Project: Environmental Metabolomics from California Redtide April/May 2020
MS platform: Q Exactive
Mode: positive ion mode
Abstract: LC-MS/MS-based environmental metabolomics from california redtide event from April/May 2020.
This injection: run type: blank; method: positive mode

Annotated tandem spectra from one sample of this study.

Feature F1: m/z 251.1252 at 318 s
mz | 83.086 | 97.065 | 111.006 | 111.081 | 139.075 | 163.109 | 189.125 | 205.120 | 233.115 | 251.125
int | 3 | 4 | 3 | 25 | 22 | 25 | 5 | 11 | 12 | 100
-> Ion C12H20NaO4+, likely [M+Na]+ of C12H20O4; structure open. Confidence 0.90.
Fragment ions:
251.125: C12H20NaO4+ precursor
233.115: C12H18NaO3+ loss of H2O
205.120: C11H18NaO2+ loss of CH2O2
189.125: C11H18NaO+ loss of CH2O3
163.109: C9H16NaO+ loss of C3H4O3
139.075: C8H11O2+ loss of C4H9NaO2
111.081: C7H11O+ loss of C5H9NaO3
111.006: C3H4NaO3+ loss of C9H16O
97.065: C6H9O+ loss of C6H11NaO3
83.086: C6H11+ loss of C6H9NaO4

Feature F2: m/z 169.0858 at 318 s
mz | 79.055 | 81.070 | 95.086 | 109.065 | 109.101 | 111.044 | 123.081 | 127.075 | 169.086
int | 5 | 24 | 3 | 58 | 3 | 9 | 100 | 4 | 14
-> Composition C9H13O3+; not identified further. Confidence 1.00.
Fragment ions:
169.086: C9H13O3+ precursor
111.044: C6H7O2+ loss of C3H6O
109.065: C7H9O+ loss of C2H4O2
81.070: C6H9+ loss of C3H4O3
79.055: C6H7+ loss of C3H6O3

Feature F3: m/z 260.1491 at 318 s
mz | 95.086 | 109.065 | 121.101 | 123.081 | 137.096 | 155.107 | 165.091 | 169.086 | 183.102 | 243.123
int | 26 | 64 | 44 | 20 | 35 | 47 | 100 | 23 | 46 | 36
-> Ion C12H22NO5+, likely [M+NH4]+ of C12H18O5; structure open. Confidence 0.93.
Fragment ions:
243.123: C12H19O5+ loss of NH3
183.102: C10H15O3+ loss of C2H7NO2
169.086: C9H13O3+ loss of C3H9NO2
165.091: C10H13O2+ loss of C2H9NO3
155.107: C9H15O2+ loss of C3H7NO3
109.065: C7H9O+ loss of C5H13NO4
95.086: C7H11+ loss of C5H11NO5

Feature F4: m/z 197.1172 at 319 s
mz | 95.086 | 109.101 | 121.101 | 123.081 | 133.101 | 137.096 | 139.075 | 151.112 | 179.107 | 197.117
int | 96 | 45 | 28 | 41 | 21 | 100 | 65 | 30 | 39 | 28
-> Composition C11H17O3+; not identified further. Confidence 0.99.
Fragment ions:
197.117: C11H17O3+ precursor
179.107: C11H15O2+ loss of H2O
151.112: C10H15O+ loss of CH2O2
139.075: C8H11O2+ loss of C3H6O
133.101: C10H13+ loss of CH2O2 + H2O
109.101: C8H13+ loss of C3H4O3
95.086: C7H11+ loss of C4H6O3

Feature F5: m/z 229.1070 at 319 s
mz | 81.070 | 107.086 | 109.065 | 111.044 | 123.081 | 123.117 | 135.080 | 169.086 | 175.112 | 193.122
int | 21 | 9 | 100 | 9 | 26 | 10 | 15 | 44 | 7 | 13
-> Ion C11H17O5+, likely [M+H]+ of C11H16O5; structure open. Confidence 0.93.
Fragment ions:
169.086: C9H13O3+ loss of C2H4O2
135.080: C9H11O+ loss of C2H6O4
123.117: C9H15+ loss of C2H2O5
111.044: C6H7O2+ loss of C5H10O3
109.065: C7H9O+ loss of C4H8O4
107.086: C8H11+ loss of C3H6O5
81.070: C6H9+ loss of C5H8O5

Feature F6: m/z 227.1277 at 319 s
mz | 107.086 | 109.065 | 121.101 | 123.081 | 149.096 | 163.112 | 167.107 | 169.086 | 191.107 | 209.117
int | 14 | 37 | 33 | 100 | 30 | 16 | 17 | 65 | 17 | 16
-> Ion C12H19O4+, likely [M+H]+ of C12H18O4; structure open. Confidence 0.86.
Fragment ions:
209.117: C12H17O3+ loss of H2O
191.107: C12H15O2+ loss of 2 H2O
169.086: C9H13O3+ loss of C3H6O
167.107: C10H15O2+ loss of C2H4O2
163.112: C11H15O+ loss of CH2O2 + H2O
149.096: C10H13O+ loss of C2H6O3
109.065: C7H9O+ loss of C5H10O3
107.086: C8H11+ loss of C4H8O4

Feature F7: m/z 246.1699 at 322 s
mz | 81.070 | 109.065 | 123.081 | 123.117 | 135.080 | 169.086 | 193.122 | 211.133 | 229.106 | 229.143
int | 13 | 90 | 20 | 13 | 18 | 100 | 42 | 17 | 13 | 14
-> Ion C12H24NO4+, likely [M+NH4]+ of C12H20O4; structure open. Confidence 0.99.
Fragment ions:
211.133: C12H19O3+ loss of H2O + NH3
193.122: C12H17O2+ loss of 2 H2O + NH3
169.086: C9H13O3+ loss of C3H11NO
135.080: C9H11O+ loss of C3H13NO3
123.117: C9H15+ loss of C3H9NO4
109.065: C7H9O+ loss of C5H15NO3
81.070: C6H9+ loss of C6H15NO4

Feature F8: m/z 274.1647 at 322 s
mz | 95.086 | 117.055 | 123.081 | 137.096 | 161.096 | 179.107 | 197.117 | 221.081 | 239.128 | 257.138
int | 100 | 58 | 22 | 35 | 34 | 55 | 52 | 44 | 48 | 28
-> Ion C13H24NO5+, likely [M+NH4]+ of C13H20O5; structure open. Confidence 0.96.
Fragment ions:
239.128: C13H19O4+ loss of H2O + NH3
197.117: C11H17O3+ loss of C2H7NO2
179.107: C11H15O2+ loss of C2H9NO3
161.096: C11H13O+ loss of C2H11NO4
117.055: C5H9O3+ loss of C8H15NO2
95.086: C7H11+ loss of C6H13NO5

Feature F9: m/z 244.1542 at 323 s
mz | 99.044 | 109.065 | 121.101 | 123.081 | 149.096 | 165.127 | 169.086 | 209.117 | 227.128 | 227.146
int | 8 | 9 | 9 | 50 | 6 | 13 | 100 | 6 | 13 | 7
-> Ion C12H22NO4+, likely [M+NH4]+ of C12H18O4; structure open. Confidence 0.96.
Fragment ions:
227.128: C12H19O4+ loss of NH3
209.117: C12H17O3+ loss of H2O + NH3
169.086: C9H13O3+ loss of C3H9NO
165.127: C11H17O+ loss of CH5NO3
149.096: C10H13O+ loss of C2H9NO3
109.065: C7H9O+ loss of C5H13NO3
99.044: C5H7O2+ loss of C7H15NO2

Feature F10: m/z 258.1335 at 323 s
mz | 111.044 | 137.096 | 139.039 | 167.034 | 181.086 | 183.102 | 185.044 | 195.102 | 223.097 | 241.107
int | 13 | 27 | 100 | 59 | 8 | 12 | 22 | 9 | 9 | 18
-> Ion C12H20NO5+, likely [M+NH4]+ of C12H16O5; structure open. Confidence 0.92.
Fragment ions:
241.107: C12H17O5+ loss of NH3
223.097: C12H15O4+ loss of H2O + NH3
195.102: C11H15O3+ loss of CH5NO2
185.044: C8H9O5+ loss of C4H11N
183.102: C10H15O3+ loss of C2H5NO2
181.086: C10H13O3+ loss of C2H7NO2
139.039: C7H7O3+ loss of C5H13NO2
111.044: C6H7O2+ loss of C6H13NO3

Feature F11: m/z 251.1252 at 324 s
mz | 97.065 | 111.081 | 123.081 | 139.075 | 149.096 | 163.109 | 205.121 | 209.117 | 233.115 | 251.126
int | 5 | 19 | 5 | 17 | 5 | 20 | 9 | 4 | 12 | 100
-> Ion C12H20NaO4+, likely [M+Na]+ of C12H20O4; structure open. Confidence 0.90.
Fragment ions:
251.126: C12H20NaO4+ precursor
233.115: C12H18NaO3+ loss of H2O
209.117: C12H17O3+ loss of H3NaO
205.121: C11H18NaO2+ loss of CH2O2
163.109: C9H16NaO+ loss of C3H4O3
149.096: C10H13O+ loss of C2H7NaO3
139.075: C8H11O2+ loss of C4H9NaO2
111.081: C7H11O+ loss of C5H9NaO3
97.065: C6H9O+ loss of C6H11NaO3

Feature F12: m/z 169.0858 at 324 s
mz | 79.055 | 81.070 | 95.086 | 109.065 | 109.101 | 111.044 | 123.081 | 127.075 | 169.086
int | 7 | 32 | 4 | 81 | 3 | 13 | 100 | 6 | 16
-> Composition C9H13O3+; not identified further. Confidence 1.00.
Fragment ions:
169.086: C9H13O3+ precursor
127.075: C7H11O2+ loss of C2H2O
111.044: C6H7O2+ loss of C3H6O
109.065: C7H9O+ loss of C2H4O2
81.070: C6H9+ loss of C3H4O3
79.055: C6H7+ loss of C3H6O3
